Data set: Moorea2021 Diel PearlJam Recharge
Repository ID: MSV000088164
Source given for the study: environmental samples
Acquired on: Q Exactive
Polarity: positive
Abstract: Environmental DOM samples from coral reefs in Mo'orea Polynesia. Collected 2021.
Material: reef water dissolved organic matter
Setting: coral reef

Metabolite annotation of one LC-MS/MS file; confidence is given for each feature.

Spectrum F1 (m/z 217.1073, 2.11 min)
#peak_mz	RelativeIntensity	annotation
83.049	182	C5H7O+ (loss of C5H10O4)
89.060	106	C4H9O2+ (loss of C6H8O3)
95.049	203	C6H7O+ (loss of C4H10O4)
101.060	148	C5H9O2+ (loss of C5H8O3)
111.044	630	C6H7O2+ (loss of C4H10O3)
113.060	116	C6H9O2+ (loss of C4H8O3)
129.055	236	C6H9O3+ (loss of C4H8O2)
135.080	181	C9H11O+ (loss of CH6O4)
155.070	999	C8H11O3+ (loss of C2H6O2)
163.076	132	C10H11O2+ (loss of 3 H2O)
173.081	917	C8H13O4+ (loss of C2H4O)
181.086	346	C10H13O3+ (loss of 2 H2O)
199.097	258	C10H15O4+ (loss of H2O)
217.107	839	C10H17O5+ (precursor)
Result: Composition C10H17O5+; not identified further. Estimated probability 0.94.

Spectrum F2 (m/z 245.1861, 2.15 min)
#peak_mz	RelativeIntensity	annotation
83.086	34	C6H11+ (loss of C6H14N2O3)
100.112	803	C6H14N+ (loss of C6H11NO3)
101.060	12
110.060	13
111.044	18
117.139	56	C6H17N2+ (loss of C6H8O3)
127.087	11
139.087	11
142.050	36
182.154	14
209.165	199	C12H21N2O+ (loss of 2 H2O)
210.149	38	C12H20NO2+ (loss of H2O + NH3)
227.176	108	C12H23N2O2+ (loss of H2O)
245.186	999	C12H25N2O3+ (precursor)
Result: Ion C12H25N2O3+, likely [M+H]+ of C12H24N2O3; structure open. Estimated probability 0.99.
Chance of each structure for C12H24N2O3 [M+H]+: 22% 6-(6-aminohexylamino)-6-oxohexanoic acid, NCCCCCCNC(=O)CCCCC(=O)O (in silico) | 78% something else

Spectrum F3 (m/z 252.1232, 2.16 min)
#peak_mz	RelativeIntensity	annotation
81.034	47	C5H5O+ (loss of C8H13NO3)
113.060	72	C6H9O2+ (loss of C7H9NO2)
152.070	16
153.055	63	C8H9O3+ (loss of C5H9NO)
156.102	35
164.143	29
185.081	16
188.107	21
206.118	39
216.102	16
217.107	56
234.113	999	C13H16NO3+ (loss of H2O)
235.109	22
252.124	385	C13H18NO4+ (precursor)
Result: Ion C13H18NO4+, likely [M+H]+ of C13H17NO4; structure open. Estimated probability 0.93.
